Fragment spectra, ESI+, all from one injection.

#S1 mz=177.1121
172.9524 -- 107, 161.0630 -- 61, 142.0945 -- 80, 141.0912 -- 756 <C8H13O2+ loss of 2 H2O>, 128.9508 -- 90, 123.0805 -- 105 <C8H11O+ loss of 3 H2O>
101.0597 -- 60 <C5H9O2+ loss of C3H8O2>, 98.0681 -- 88, 97.0648 -- 1000 <C6H9O+ loss of C2H8O3>, 95.0855 -- 80 <C7H11+ loss of CH6O4>
Likely formula C8H16O4 ([M+H]+, ion C8H17O4+). (p = 0.95). Elutes at 43 s.
Possible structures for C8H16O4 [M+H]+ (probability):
CC(O)C1(O)CCC(O)OC1C (in silico), p=18%
2,3-Dihydropyrenophorolic acid, CC(O)CCC(O)CCC(=O)O, p=4%
other, p=78%

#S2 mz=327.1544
327.1549 -- 992 <precursor>, 228.1063 -- 69, 227.1024 -- 1000 <C10H15N2O4+>, 130.1088 -- 42, 127.0503 -- 110 <C5H7N2O2+>, 101.0597 -- 143 <C5H9O2+>
81.0335 -- 56 <C5H5O+>, 72.0809 -- 43 <C4H10N+>, 70.0653 -- 66 <C4H8N+>, 55.0547 -- 87 <C4H7+>
Ion formula probably C15H23N2O6+. (p = 0.73). Elutes at 43 s.

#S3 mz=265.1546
265.1545 -- 1000 <precursor>, 247.1073 -- 22, 220.1079 -- 26, 166.1057 -- 26, 165.1023 -- 271 <C9H13N2O+>, 144.0480 -- 42
122.0714 -- 135, 101.0597 -- 57 <C5H9O2+>, 96.0443 -- 46 <C5H6NO+>, 55.0547 -- 38 <C4H7+>
Ion formula C14H21N2O3+; adduct and structure open. (p = 0.99). Elutes at 44 s.

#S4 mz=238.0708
238.0709 -- 316 <precursor>, 220.0971 -- 58, 193.0693 -- 127, 192.1021 -- 135, 192.0658 -- 1000 <C10H10NO3+ loss of CH2O2>, 164.0705 -- 116 <C9H10NO2+ loss of C2H2O3>
138.0552 -- 74 <C7H8NO2+>, 137.1076 -- 46, 121.0650 -- 37, 101.0598 -- 55 <C5H9O2+>
Likely formula C11H11NO5 ([M+H]+, ion C11H12NO5+). (p = 0.94). Elutes at 45 s.

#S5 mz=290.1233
255.0860 -- 78 <C12H15O6+ loss of H2O + NH3>, 131.0817 -- 38, 112.0475 -- 55, 111.0441 -- 1000 <C6H7O2+>, 109.0285 -- 71 <C6H5O2+>, 97.0284 -- 51 <C5H5O2+>
95.0491 -- 82 <C6H7O+>, 83.0492 -- 151 <C5H7O+>, 81.0336 -- 105 <C5H5O+>, 70.0654 -- 48
Ion formula C12H20NO7+; adduct and structure open. (p = 1.00). Elutes at 45 s.

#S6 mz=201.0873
184.0971 -- 100, 183.0768 -- 584 <C8H11N2O3+ loss of H2O>, 156.1020 -- 387, 156.0848 -- 92, 155.0816 -- 1000 <C7H11N2O2+ loss of CH2O2>, 140.0709 -- 212 <C7H10NO2+ loss of CH3NO2>
139.0869 -- 292 <C7H11N2O+ loss of CH2O3>, 127.0868 -- 103 <C6H11N2O+ loss of C2H2O3>, 112.0758 -- 199 <C6H10NO+ loss of C2H3NO3>, 86.0601 -- 140 <C4H8NO+>
Likely formula C8H12N2O4 ([M+H]+, ion C8H13N2O4+). (p = 0.95). Elutes at 47 s.

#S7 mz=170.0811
170.0812 -- 1000 <precursor>, 152.0707 -- 511 <C8H10NO2+ loss of H2O>, 148.9771 -- 195, 130.9667 -- 155, 124.0759 -- 756 <C7H10NO+ loss of CH2O2>, 111.0805 -- 118 <C7H11O+ loss of CHNO2>
110.0601 -- 662 <C6H8NO+ loss of C2H4O2>, 100.1121 -- 354, 96.0807 -- 119 <C6H10N+ loss of C2H2O3>, 59.0608 -- 108
Likely formula C8H11NO3 ([M+H]+, ion C8H12NO3+). (p = 0.82). Elutes at 49 s.

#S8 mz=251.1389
251.1389 -- 1000 <precursor>, 234.1122 -- 64 <C13H16NO3+ loss of NH3>, 207.1133 -- 82 <C11H15N2O2+ loss of C2H4O>, 206.0814 -- 462 <C11H12NO3+ loss of C2H7N>, 166.0864 -- 88 <C9H12NO2+ loss of C4H7NO>, 165.0548 -- 75 <C9H9O3+ loss of C4H10N2>
145.0649 -- 76 <C10H9O+>, 120.0809 -- 70 <C8H10N+>, 88.0394 -- 87 <C3H6NO2+>, 80.0496 -- 663 <C5H6N+>
Ion formula C13H19N2O3+; adduct and structure open. (p = 0.93). Elutes at 49 s.

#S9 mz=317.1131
317.1131 -- 1000 <precursor>, 299.1025 -- 126 <C16H15N2O4+ loss of H2O>, 286.0904 -- 39, 285.0869 -- 251 <C15H13N2O4+ loss of CH4O>, 267.0764 -- 52 <C15H11N2O3+ loss of CH6O2>, 239.0817 -- 112 <C14H11N2O2+ loss of C2H6O3>
198.0555 -- 78 <C12H8NO2+>, 159.0764 -- 59 <C6H11N2O3+>, 141.0662 -- 69 <C6H9N2O2+>, 86.0966 -- 51
Likely formula C16H16N2O5 ([M+H]+, ion C16H17N2O5+). (p = 0.92). Elutes at 50 s.
Possible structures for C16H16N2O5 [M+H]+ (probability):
COC(=O)C1=C(C)NC(C)=C(C(=O)O)C1c1cccc(N=O)c1, p=24%
COC(=O)c1c(C)nc(C)c(C(=O)O)c1-c1cc(O)ccc1N (in silico), p=3%
other, p=73%

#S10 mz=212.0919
212.0920 -- 457 <precursor>, 196.0971 -- 144, 194.0816 -- 281 <C10H12NO3+ loss of H2O>, 193.9304 -- 169, 184.0971 -- 849 <C9H14NO3+ loss of CO>, 168.0658 -- 115 <C8H10NO3+ loss of C2H4O>
166.0864 -- 755 <C9H12NO2+ loss of CH2O2>, 149.0598 -- 188 <C9H9O2+ loss of CH5NO2>, 138.0916 -- 1000 <C8H12NO+ loss of C2H2O3>, 100.0757 -- 201 <C5H10NO+>
Ion formula C10H14NO4+; adduct and structure open. Likely class: Carboxylic acids and derivatives. Possibly formed in the source. (p = 1.00). Elutes at 51 s.

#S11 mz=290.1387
290.1384 -- 1000 <precursor>, 276.1187 -- 65, 275.1151 -- 332 <C15H17NO4+•>, 255.0864 -- 95, 140.1073 -- 142 <C8H14NO+>, 126.0917 -- 70 <C7H12NO+>
111.0442 -- 328 <C6H7O2+>, 109.0286 -- 113 <C6H5O2+>, 84.0809 -- 68 <C5H10N+>, 81.0337 -- 186 <C5H5O+>
Ion formula C16H20NO4+; adduct and structure open. (p = 0.99). Elutes at 54 s.

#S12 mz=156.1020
156.1019 -- 1000 <precursor>, 139.0756 -- 130 <C8H11O2+ loss of NH3>, 125.0027 -- 323, 112.0758 -- 425 <C6H10NO+ loss of C2H4O>, 111.0806 -- 83 <C7H11O+ loss of CH3NO>, 106.9920 -- 298
98.0601 -- 81 <C5H8NO+ loss of C3H6O>, 97.0648 -- 121 <C6H9O+ loss of C2H5NO>, 97.0077 -- 130, 78.9972 -- 63
Ion formula C8H14NO2+; adduct and structure open. (p = 0.97). Elutes at 54 s.

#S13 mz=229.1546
229.1546 -- 170 <precursor>, 212.0919 -- 243, 184.1335 -- 118 <C10H18NO2+ loss of CH3NO>, 184.0971 -- 606 <C9H14NO3+ loss of C2H7N>, 166.0863 -- 260 <C9H12NO2+ loss of C2H9NO>, 138.0916 -- 312 <C8H12NO+ loss of C3H9NO2>
116.0707 -- 1000 <C5H10NO2+>, 86.0965 -- 788 <C5H12N+>, 72.0810 -- 165 <C4H10N+>, 70.0654 -- 112 <C4H8N+>
Likely formula C11H20N2O3 ([M+H]+, ion C11H21N2O3+). (p = 0.99). Elutes at 55 s.
Possible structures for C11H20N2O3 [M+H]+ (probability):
H-Ile-Pro-OH, CCC(C)C(N)C(=O)N1CCCC1C(=O)O, p=9%
Leucylproline, CC(C)CC(N)C(=O)N1CCCC1C(=O)O, p=7%
1-[(2S)-2-aminohexanoyl]pyrrolidine-2-carboxylic acid, CCCCC(N)C(=O)N1CCCC1C(=O)O, p=4%
other, p=80%

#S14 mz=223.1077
200.9729 -- 73, 177.1024 -- 181 <C10H13N2O+ loss of CH2O2>, 166.0863 -- 553 <C9H12NO2+ loss of C2H3NO>, 155.9748 -- 94, 124.0759 -- 63, 122.0965 -- 96 <C8H12N+>
121.0843 -- 90, 120.0810 -- 1000 <C8H10N+>, 101.0598 -- 111 <C5H9O2+>, 55.0547 -- 83 <C4H7+>
Level 3: C11H14N2O3 | [M+H]+ | Glycyl-L-phenylalanine or isomer | NCC(=O)NC(Cc1ccccc1)C(=O)O. Elutes at 55 s.

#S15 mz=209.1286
209.1287 -- 937 <precursor>, 192.1026 -- 96 <C11H14NO2+ loss of NH3>, 164.0706 -- 203 <C9H10NO2+ loss of C2H7N>, 149.0599 -- 88 <C9H9O2+ loss of C2H8N2>, 137.0600 -- 103 <C8H9O2+ loss of C3H8N2>, 111.0919 -- 62 <C6H11N2+ loss of C5H6O2>
110.0602 -- 97 <C6H8NO+ loss of C5H9NO>, 97.0479 -- 59, 96.0444 -- 1000 <C5H6NO+>, 72.0810 -- 65 <C4H10N+>
Ion formula C11H17N2O2+; adduct and structure open. (p = 0.98). Elutes at 56 s.

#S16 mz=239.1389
239.1389 -- 643 <precursor>, 221.1285 -- 77 <C12H17N2O2+ loss of H2O>, 194.0816 -- 80 <C10H12NO3+ loss of C2H7N>, 193.1340 -- 84 <C11H17N2O+ loss of CH2O2>, 140.0710 -- 79 <C7H10NO2+ loss of C5H9NO>, 133.0862 -- 375
121.0651 -- 85 <C8H9O+>, 101.0598 -- 120 <C5H9O2+>, 100.0757 -- 129 <C5H10NO+>, 89.0597 -- 1000
Ion formula C12H19N2O3+; adduct and structure open. (p = 1.00). Elutes at 56 s.
Possible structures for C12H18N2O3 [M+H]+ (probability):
Secobarbital, C=CCC1(C(C)CCC)C(O)=NC(=O)N=C1O, p=14%
other, p=86%

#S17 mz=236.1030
236.1028 -- 1000 <precursor>, 219.0957 -- 83, 218.0923 -- 669 <C11H12N3O2+ loss of H2O>, 200.0710 -- 38, 192.0658 -- 74 <C10H10NO3+ loss of CH4N2>, 172.0757 -- 42
166.0863 -- 49 <C9H12NO2+ loss of C2H2N2O>, 150.0663 -- 80 <C7H8N3O+ loss of C4H6O2>, 137.1076 -- 70 <C8H13N2+ loss of C3HNO3>, 87.0441 -- 31 <C4H7O2+>
Likely formula C11H13N3O3 ([M+H]+, ion C11H14N3O3+). Likely class: Carboxylic acids and derivatives. (p = 0.95). Elutes at 57 s.
Possible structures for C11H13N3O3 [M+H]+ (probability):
4-[(2-oxo-1,3-dihydrobenzimidazol-5-yl)amino]butanoic acid, O=C(O)CCCNc1ccc2[nH]c(=O)[nH]c2c1, p=49%
other, p=51%

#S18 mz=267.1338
267.1335 -- 1000 <precursor>, 221.1281 -- 105 <C12H17N2O2+ loss of CH2O2>, 209.1290 -- 120 <C11H17N2O2+ loss of C2H2O2>, 167.0816 -- 312 <C8H11N2O2+>, 166.0863 -- 119 <C9H12NO2+>, 101.0597 -- 128 <C5H9O2+>
96.0443 -- 255 <C5H6NO+>, 74.0602 -- 86 <C3H8NO+>, 72.0809 -- 84 <C4H10N+>, 55.0547 -- 104 <C4H7+>
Likely formula C13H18N2O4 ([M+H]+, ion C13H19N2O4+). (p = 0.87). Elutes at 59 s.

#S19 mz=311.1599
311.1599 -- 1000 <precursor>, 212.1113 -- 87, 211.1078 -- 711 <C10H15N2O3+>, 195.0655 -- 114 <C10H11O4+>, 193.0978 -- 51 <C10H13N2O2+>, 118.0864 -- 204 <C5H12NO2+>
111.0554 -- 561 <C5H7N2O+>, 101.0597 -- 411 <C5H9O2+>, 83.0494 -- 47 <C5H7O+>, 55.0547 -- 133 <C4H7+>
Ion formula probably C15H23N2O5+. Another ion of the same compound would help confirm this. (p = 0.66). Elutes at 60 s.

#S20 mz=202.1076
202.1071 -- 259 <precursor>, 186.1125 -- 276, 185.0811 -- 827 <C9H13O4+ loss of NH3>, 184.0972 -- 222 <C9H14NO3+ loss of H2O>, 167.0704 -- 781 <C9H11O3+ loss of H2O + NH3>, 156.1018 -- 383 <C8H14NO2+ loss of CH2O2>
140.1072 -- 439, 139.0756 -- 389 <C8H11O2+ loss of CH5NO2>, 125.0599 -- 1000 <C7H9O2+ loss of C2H7NO2>, 100.0757 -- 263
Ion formula C9H16NO4+; adduct and structure open. (p = 0.99). Elutes at 64 s.

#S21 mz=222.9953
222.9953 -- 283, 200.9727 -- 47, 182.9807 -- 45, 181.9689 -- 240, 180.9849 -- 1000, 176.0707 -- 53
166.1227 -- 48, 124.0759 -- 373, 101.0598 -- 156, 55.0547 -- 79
C4H6N4O3S2, seen as [M+H]+; assigned to acetazolamide, CC(=O)Nc1nnc(S(N)(=O)=O)s1. (p = 1.00). Elutes at 64 s.
Possible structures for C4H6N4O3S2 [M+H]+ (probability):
acetazolamide, CC(=O)Nc1nnc(S(N)(=O)=O)s1, p=100%
other, p=0%

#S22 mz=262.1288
262.1283 -- 200 <precursor>, 244.1178 -- 217 <C11H18NO5+ loss of H2O>, 226.1073 -- 217 <C11H16NO4+ loss of 2 H2O>, 216.0324 -- 200, 208.0970 -- 894 <C11H14NO3+ loss of 3 H2O>, 118.0863 -- 89 <C5H12NO2+>
109.0285 -- 709 <C6H5O2+>, 101.0596 -- 130 <C5H9O2+>, 100.0757 -- 1000 <C5H10NO+>, 86.0965 -- 242 <C5H12N+>
Likely formula C11H19NO6 ([M+H]+, ion C11H20NO6+). (p = 0.95). Elutes at 64 s.
Possible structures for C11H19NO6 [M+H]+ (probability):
CC(O)(CC(=O)O)CC(=O)NCCCCC(=O)O (in silico), p=14%
other, p=86%

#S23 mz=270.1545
270.1526 -- 335 <precursor>, 253.1279 -- 270 <C10H21O7+ loss of NH3>, 207.1231 -- 363 <C9H19O5+ loss of CH5NO2>, 133.0860 -- 382 <C6H13O3+>, 131.0704 -- 228 <C6H11O3+>, 121.0860 -- 297 <C5H13O3+>
114.0914 -- 469 <C6H12NO+>, 103.0390 -- 1000 <C4H7O3+>, 89.0597 -- 665 <C4H9O2+>, 87.0441 -- 389 <C4H7O2+>
Ion formula probably C10H24NO7+. (p = 0.82). Elutes at 66 s.

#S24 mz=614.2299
255.0861 -- 162 <C12H15O6+>, 237.0761 -- 86 <C12H13O5+>, 145.0501 -- 81 <C6H9O4+>, 127.0392 -- 256 <C6H7O3+>, 111.0442 -- 1000 <C6H7O2+>, 109.0286 -- 204 <C6H5O2+>
97.0284 -- 100 <C5H5O2+>, 95.0492 -- 141 <C6H7O+>, 85.0284 -- 91 <C4H5O2+>, 83.0493 -- 193 <C5H7O+>
Likely formula C24H36O17 ([M+NH4]+, ion C24H40NO17+). (p = 0.99). Elutes at 67 s.

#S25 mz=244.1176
244.1161 -- 166 <precursor>, 226.1072 -- 247 <C11H16NO4+ loss of H2O>, 199.1165 -- 106, 199.1081 -- 337, 198.1129 -- 1000 <C10H16NO3+ loss of CH2O2>, 180.1019 -- 121 <C10H14NO2+ loss of CH2O2 + H2O>
138.0917 -- 282 <C8H12NO+>, 114.0664 -- 165, 112.0757 -- 116 <C6H10NO+>, 100.0757 -- 111 <C5H10NO+>
Likely formula C11H17NO5 ([M+H]+, ion C11H18NO5+). (p = 0.94). Elutes at 68 s.
Possible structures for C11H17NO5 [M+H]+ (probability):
O=C(O)CCCC(C(=O)O)N1CCCCC1=O (in silico), p=8%
CC(C)C(NC(=O)CC=CCC(=O)O)C(=O)O (in silico), p=5%
other, p=87%

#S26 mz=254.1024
254.1022 -- 290 <precursor>, 236.0918 -- 205 <C12H14NO4+ loss of H2O>, 227.1754 -- 198, 160.0758 -- 201 <C10H10NO+ loss of C2H6O4>, 154.0500 -- 1000 <C7H8NO3+>, 140.0345 -- 751 <C6H6NO3+>
111.0443 -- 122 <C6H7O2+>, 109.0286 -- 122 <C6H5O2+>, 101.0598 -- 330 <C5H9O2+>, 55.0548 -- 201 <C4H7+>
Likely formula C12H15NO5 ([M+H]+, ion C12H16NO5+). (p = 0.92). Elutes at 69 s.

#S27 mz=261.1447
261.1446 -- 127 <precursor>, 244.1181 -- 198 <C11H18NO5+ loss of NH3>, 208.0970 -- 308, 198.1127 -- 180 <C10H16NO3+ loss of CH5NO2>, 132.1022 -- 642 <C6H14NO2+>, 130.0502 -- 141 <C5H8NO3+>
109.0285 -- 338, 100.0757 -- 421, 86.0965 -- 1000 <C5H12N+>, 84.0445 -- 353 <C4H6NO+>
Level 3: C11H20N2O5 | [M+H]+ | gamma-Glutamylleucine or isomer | N(=C(O)CCC(N)C(=O)O)C(CC(C)C)C(=O)O. Elutes at 69 s.

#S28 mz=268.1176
268.1172 -- 168 <precursor>, 222.1124 -- 428 <C12H16NO3+ loss of CH2O2>, 204.1021 -- 745 <C12H14NO2+ loss of CH2O2 + H2O>, 192.1022 -- 426 <C11H14NO2+ loss of C2H4O3>, 180.1019 -- 187 <C10H14NO2+ loss of C3H4O3>, 176.1071 -- 707 <C11H14NO+ loss of C2H4O4>
162.0913 -- 177 <C10H12NO+>, 152.0707 -- 1000 <C8H10NO2+>, 118.0863 -- 184 <C5H12NO2+>, 96.0443 -- 211 <C5H6NO+>
Likely formula C13H17NO5 ([M+H]+, ion C13H18NO5+). (p = 0.76). Elutes at 70 s.

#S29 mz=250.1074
250.1073 -- 417 <precursor>, 231.1133 -- 181, 216.0653 -- 199 <C12H10NO3+ loss of CH6O>, 205.1057 -- 183, 204.1021 -- 1000 <C12H14NO2+ loss of CH2O2>, 176.1071 -- 744 <C11H14NO+ loss of C2H2O3>
158.0964 -- 254 <C11H12N+ loss of C2H4O4>, 137.0598 -- 216 <C8H9O2+>, 134.0966 -- 466 <C9H12N+>, 101.0597 -- 195 <C5H9O2+>
Ion formula C13H16NO4+; adduct and structure open. (p = 1.00). Elutes at 70 s.

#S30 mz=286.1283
241.0816 -- 264, 222.1125 -- 516 <C12H16NO3+ loss of CH2O2 + H2O>, 204.1021 -- 914 <C12H14NO2+ loss of CH6O4>, 192.1021 -- 725 <C11H14NO2+ loss of C2H6O4>, 180.1021 -- 254 <C10H14NO2+>, 176.1072 -- 1000 <C11H14NO+>
150.0914 -- 302 <C9H12NO+>, 146.0924 -- 296, 101.0598 -- 234 <C5H9O2+>, 81.0336 -- 216 <C5H5O+>
Likely formula C13H19NO6 ([M+H]+, ion C13H20NO6+). (p = 0.94). Elutes at 71 s.

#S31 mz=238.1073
238.1069 -- 314 <precursor>, 221.1022 -- 99, 210.1127 -- 116 <C11H16NO3+ loss of CO>, 203.0819 -- 109, 193.1058 -- 111, 192.1021 -- 1000 <C11H14NO2+ loss of CH2O2>
164.1071 -- 182 <C10H14NO+ loss of C2H2O3>, 146.0966 -- 141 <C10H12N+ loss of C2H4O4>, 140.0709 -- 177 <C7H10NO2+ loss of C5H6O2>, 101.0597 -- 136 <C5H9O2+>
Likely formula C12H15NO4 ([M+H]+, ion C12H16NO4+). (p = 0.70). Elutes at 72 s.
Possible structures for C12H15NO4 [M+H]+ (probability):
CC1OC(=O)Cn2c(C=O)ccc2C(O)C1C, p=5%
Cc1ccc(C=O)n1CCCCC(=O)C(=O)O (in silico), p=5%
CC1OC(=O)C(n2c(C=O)ccc2CO)C1C, p=4%
other, p=86%

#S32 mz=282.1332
282.1334 -- 492 <precursor>, 238.1080 -- 59 <C12H16NO4+ loss of C2H4O>, 183.1131 -- 57, 165.0547 -- 697 <C9H9O3+>, 140.0708 -- 86 <C7H10NO2+>, 119.0900 -- 63
118.0864 -- 1000 <C5H12NO2+>, 101.0598 -- 365 <C5H9O2+>, 100.0757 -- 90 <C5H10NO+>, 72.0810 -- 57 <C4H10N+>
Ion formula probably C14H20NO5+. (p = 0.64). Elutes at 72 s.

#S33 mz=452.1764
255.0863 -- 39, 237.0757 -- 28, 127.0392 -- 57 <C6H7O3+>, 112.0475 -- 65, 111.0442 -- 1000 <C6H7O2+>, 109.0285 -- 54 <C6H5O2+>
97.0285 -- 37, 95.0491 -- 105 <C6H7O+>, 85.0285 -- 50 <C4H5O2+>, 83.0492 -- 166 <C5H7O+>
Likely formula C18H26O12 ([M+NH4]+, ion C18H30NO12+). (p = 0.99). Elutes at 73 s.

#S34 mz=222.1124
222.1126 -- 1000 <precursor>, 200.9727 -- 448, 178.0863 -- 320 <C10H12NO2+ loss of C2H4O>, 177.9564 -- 370, 176.1069 -- 463 <C11H14NO+ loss of CH2O2>, 165.0552 -- 347 <C9H9O3+ loss of C3H7N>
159.0805 -- 448 <C11H11O+ loss of CH5NO2>, 155.9750 -- 475, 136.0760 -- 878 <C8H10NO+ loss of C4H6O2>, 122.0966 -- 578 <C8H12N+>
Likely formula C12H15NO3 ([M+H]+, ion C12H16NO3+). (p = 0.96). Elutes at 73 s.

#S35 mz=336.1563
336.1574 -- 242 <precursor>, 318.1463 -- 210 <C16H20N3O4+ loss of H2O>, 301.1372 -- 71, 300.1344 -- 278 <C16H18N3O3+ loss of 2 H2O>, 277.1381 -- 182, 276.1342 -- 1000 <C14H18N3O3+ loss of C2H4O2>
259.1269 -- 69, 258.1236 -- 376 <C14H16N3O2+ loss of C2H6O3>, 246.1237 -- 193 <C13H16N3O2+ loss of C3H6O3>, 70.0654 -- 69 <C4H8N+>
Likely formula C16H21N3O5 ([M+H]+, ion C16H22N3O5+). (p = 0.92). Elutes at 73 s.

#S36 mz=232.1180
214.1074 -- 432 <C10H16NO4+ loss of H2O>, 196.0970 -- 319 <C10H14NO3+ loss of 2 H2O>, 168.1020 -- 532 <C9H14NO2+ loss of CH2O2 + H2O>, 133.0762 -- 117, 115.0868 -- 142, 100.0757 -- 1000 <C5H10NO+>
86.0965 -- 172 <C5H12N+>, 81.0337 -- 147 <C5H5O+>, 74.0603 -- 141 <C3H8NO+>, 72.0811 -- 175 <C4H10N+>
Likely formula C10H17NO5 ([M+H]+, ion C10H18NO5+). (p = 0.93). Elutes at 77 s.
Possible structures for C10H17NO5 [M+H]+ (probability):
CC(CC(=O)O)C(=O)NC(C(=O)O)C(C)C (in silico), p=13%
CC(CC(=O)NC(C(=O)O)C(C)C)C(=O)O (in silico), p=5%
other, p=82%

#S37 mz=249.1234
249.1233 -- 935 <precursor>, 233.0839 -- 132, 232.1169 -- 115, 231.1128 -- 1000 <C13H15N2O2+ loss of H2O>, 226.9234 -- 115, 204.1021 -- 175 <C12H14NO2+ loss of CH3NO>
149.0710 -- 133 <C8H9N2O+>, 137.0600 -- 216 <C8H9O2+>, 113.0710 -- 357 <C5H9N2O+>, 81.0336 -- 152 <C5H5O+>
Ion formula C13H17N2O3+; adduct and structure open. (p = 0.99). Elutes at 79 s.

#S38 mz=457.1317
457.1316 -- 1000 <precursor>, 385.1104 -- 21 <C15H22NaO10+ loss of C3H4O2>, 313.0893 -- 52 <C12H18NaO8+>, 295.0788 -- 91 <C12H16NaO7+>, 207.0631 -- 27 <C9H12NaO4+>, 187.0579 -- 31 <C6H12NaO5+>
151.0367 -- 20 <C6H8NaO3+>, 149.0211 -- 58 <C6H6NaO3+>, 112.0476 -- 16, 111.0442 -- 62 <C6H7O2+>
Likely formula C18H26O12 ([M+Na]+, ion C18H26NaO12+). (p = 0.95). Elutes at 82 s.

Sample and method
Species: Homo sapiens
Acquired on: Q Exactive
Material: stool
Method: positive mode, Q Exactive
Clinical group: schizophrenia
Project: Schizophrenia and aging study
Keywords: Metabolomics, Stool, LC/MS
MassIVE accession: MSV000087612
